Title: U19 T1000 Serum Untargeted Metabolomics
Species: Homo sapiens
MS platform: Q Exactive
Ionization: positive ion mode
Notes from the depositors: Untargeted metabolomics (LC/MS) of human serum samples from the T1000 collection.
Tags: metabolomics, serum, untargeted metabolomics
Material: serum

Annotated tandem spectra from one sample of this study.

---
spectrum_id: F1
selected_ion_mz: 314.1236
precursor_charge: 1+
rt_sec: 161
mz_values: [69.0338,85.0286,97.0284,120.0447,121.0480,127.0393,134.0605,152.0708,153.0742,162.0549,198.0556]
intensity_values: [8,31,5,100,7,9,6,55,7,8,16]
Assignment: Ion C14H20NO7+, likely [M+H]+ of C14H19NO7; structure open. Class: Benzene and substituted derivatives. (p = 0.98).
Peak assignments: m/z 69.0338 C4H5O+; m/z 85.0286 C4H5O2+; m/z 97.0284 C5H5O2+; m/z 120.0447 C7H6NO+; m/z 127.0393 C6H7O3+; m/z 134.0605 C8H8NO+; m/z 152.0708 C8H10NO2+; m/z 162.0549 C9H8NO2+; m/z 198.0556 C12H8NO2+
Ranked candidates for C14H19NO7 [M+H]+: COC(=O)c1ccccc1NC1OC(CO)C(O)C(O)C1O (in silico) (13%); other (87%)

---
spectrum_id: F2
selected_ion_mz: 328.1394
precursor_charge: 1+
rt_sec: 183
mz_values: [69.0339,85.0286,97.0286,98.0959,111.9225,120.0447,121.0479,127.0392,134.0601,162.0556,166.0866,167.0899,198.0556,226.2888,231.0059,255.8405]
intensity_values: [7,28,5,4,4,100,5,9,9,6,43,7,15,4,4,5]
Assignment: Ion C15H22NO7+, likely [M+H]+ of C15H21NO7; structure open. Class: Benzene and substituted derivatives. (p = 0.99).
Peak assignments: m/z 69.0339 C4H5O+; m/z 85.0286 C4H5O2+; m/z 97.0286 C5H5O2+; m/z 98.0959 C6H12N+; m/z 120.0447 C7H6NO+; m/z 127.0392 C6H7O3+; m/z 134.0601 C8H8NO+; m/z 162.0556 C9H8NO2+; m/z 166.0866 C9H12NO2+; m/z 198.0556 C12H8NO2+
Ranked candidates for C15H21NO7 [M+H]+: CCOC(=O)c1ccccc1NC1OC(CO)C(O)C(O)C1O (in silico) (20%); CCOC(=O)c1ccc(NC2OC(CO)C(O)C(O)C2O)cc1 (13%); other (67%)

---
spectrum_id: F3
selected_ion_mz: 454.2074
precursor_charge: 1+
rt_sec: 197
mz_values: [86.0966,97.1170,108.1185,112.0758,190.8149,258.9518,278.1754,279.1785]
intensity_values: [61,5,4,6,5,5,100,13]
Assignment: Ion C22H32NO9+, likely [M+H]+ of C22H31NO9; structure open. (p = 0.96).
Peak assignments: m/z 86.0966 C5H12N+; m/z 112.0758 C6H10NO+; m/z 278.1754 C16H24NO3+
Ranked candidates for C22H31NO9 [M+H]+: O=C(O)C1OC(Oc2cc(CCCCC(=O)N3CCCCC3)ccc2O)C(O)C(O)C1O (in silico) (12%); O=C(O)C1OC(Oc2ccc(CCCCC(=O)N3CCCCC3)cc2O)C(O)C(O)C1O (in silico) (10%); other (78%)

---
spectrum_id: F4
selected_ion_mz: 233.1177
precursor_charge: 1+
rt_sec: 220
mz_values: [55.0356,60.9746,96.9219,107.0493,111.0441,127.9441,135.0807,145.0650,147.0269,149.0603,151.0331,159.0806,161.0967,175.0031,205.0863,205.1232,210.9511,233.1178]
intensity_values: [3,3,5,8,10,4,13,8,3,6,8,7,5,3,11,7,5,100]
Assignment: Composition C14H17O3+; not identified further. (p = 0.99).
Peak assignments: m/z 107.0493 C7H7O+; m/z 111.0441 C6H7O2+; m/z 135.0807 C9H11O+ (loss of C5H6O2); m/z 145.0650 C10H9O+ (loss of C4H8O2); m/z 149.0603 C9H9O2+ (loss of C5H8O); m/z 159.0806 C11H11O+ (loss of C3H6O2); m/z 161.0967 C11H13O+ (loss of C3H4O2); m/z 205.0863 C12H13O3+ (loss of C2H4); m/z 205.1232 C13H17O2+ (loss of CO); m/z 233.1178 C14H17O3+ precursor

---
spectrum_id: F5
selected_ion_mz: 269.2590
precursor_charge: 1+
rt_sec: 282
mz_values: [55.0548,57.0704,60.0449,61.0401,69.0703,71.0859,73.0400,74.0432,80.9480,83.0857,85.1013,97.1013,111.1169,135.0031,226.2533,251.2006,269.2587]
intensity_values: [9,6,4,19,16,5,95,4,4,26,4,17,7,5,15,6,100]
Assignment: Ion C16H33N2O+, likely [M+H]+ of C16H32N2O; structure open. (p = 0.80).
Peak assignments: m/z 55.0548 C4H7+; m/z 57.0704 C4H9+; m/z 60.0449 C2H6NO+; m/z 69.0703 C5H9+; m/z 71.0859 C5H11+; m/z 73.0400 C2H5N2O+; m/z 83.0857 C6H11+; m/z 85.1013 C6H13+; m/z 97.1013 C7H13+; m/z 111.1169 C8H15+; m/z 226.2533 C15H32N+ (loss of HNCO); m/z 269.2587 C16H33N2O+ precursor

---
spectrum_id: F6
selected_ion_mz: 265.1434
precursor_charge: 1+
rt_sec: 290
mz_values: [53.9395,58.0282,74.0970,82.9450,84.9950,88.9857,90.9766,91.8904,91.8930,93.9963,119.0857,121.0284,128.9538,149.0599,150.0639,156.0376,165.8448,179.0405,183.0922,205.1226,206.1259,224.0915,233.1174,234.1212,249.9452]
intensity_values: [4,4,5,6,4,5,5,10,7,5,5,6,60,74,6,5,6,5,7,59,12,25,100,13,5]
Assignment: Ion C15H21O4+, likely [M+H]+ of C15H20O4; structure open. (p = 0.98).
Peak assignments: m/z 119.0857 C9H11+; m/z 121.0284 C7H5O2+; m/z 149.0599 C9H9O2+; m/z 205.1226 C13H17O2+ (loss of C2H4O2); m/z 233.1174 C14H17O3+ (loss of CH4O)
Ranked candidates for C15H20O4 [M+H]+: methyl 6-(4-ethoxyphenyl)-6-oxohexanoate, CCOc1ccc(C(=O)CCCCC(=O)OC)cc1 (7%); CCOc1ccc(C(=O)CC(C)CC(=O)OC)cc1 (in silico) (4%); other (89%)

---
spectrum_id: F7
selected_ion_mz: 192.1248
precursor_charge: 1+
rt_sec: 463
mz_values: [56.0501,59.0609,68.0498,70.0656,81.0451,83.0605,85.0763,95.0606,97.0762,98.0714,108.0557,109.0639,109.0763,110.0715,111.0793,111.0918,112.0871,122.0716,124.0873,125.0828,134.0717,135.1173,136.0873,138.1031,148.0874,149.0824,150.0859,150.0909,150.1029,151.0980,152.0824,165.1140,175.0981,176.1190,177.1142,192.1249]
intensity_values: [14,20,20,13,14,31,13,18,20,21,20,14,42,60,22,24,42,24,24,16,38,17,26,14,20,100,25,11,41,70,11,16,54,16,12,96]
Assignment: Composition C9H14N5+; not identified further. (p = 0.98).
Peak assignments: m/z 56.0501 C3H6N+; m/z 59.0609 C2H7N2+; m/z 68.0498 C4H6N+; m/z 70.0656 C4H8N+; m/z 81.0451 C4H5N2+; m/z 83.0605 C4H7N2+; m/z 85.0763 C4H9N2+; m/z 95.0606 C5H7N2+ (loss of C4H7N3); m/z 97.0762 C5H9N2+ (loss of C4H5N3); m/z 98.0714 C4H8N3+ (loss of C5H6N2); m/z 108.0557 C5H6N3+ (loss of C4H8N2); m/z 109.0639 C5H7N3+•; m/z 109.0763 C6H9N2+ (loss of C3H5N3); m/z 110.0715 C5H8N3+ (loss of C4H6N2); m/z 111.0918 C6H11N2+ (loss of C3H3N3); m/z 112.0871 C5H10N3+ (loss of C4H4N2); m/z 122.0716 C6H8N3+ (loss of C3H6N2); m/z 124.0873 C6H10N3+ (loss of C3H4N2); m/z 125.0828 C5H9N4+ (loss of C4H5N); m/z 134.0717 C7H8N3+ (loss of C2H6N2); m/z 136.0873 C7H10N3+ (loss of C2H4N2); m/z 138.1031 C7H12N3+ (loss of C2H2N2); m/z 148.0874 C8H10N3+ (loss of CH4N2); m/z 149.0824 C7H9N4+ (loss of C2H5N); m/z 150.0909 C7H10N4+•; m/z 150.1029 C8H12N3+ (loss of CH2N2); m/z 151.0980 C7H11N4+ (loss of C2H3N); m/z 165.1140 C8H13N4+ (loss of HCN); m/z 175.0981 C9H11N4+ (loss of NH3); m/z 192.1249 C9H14N5+ precursor
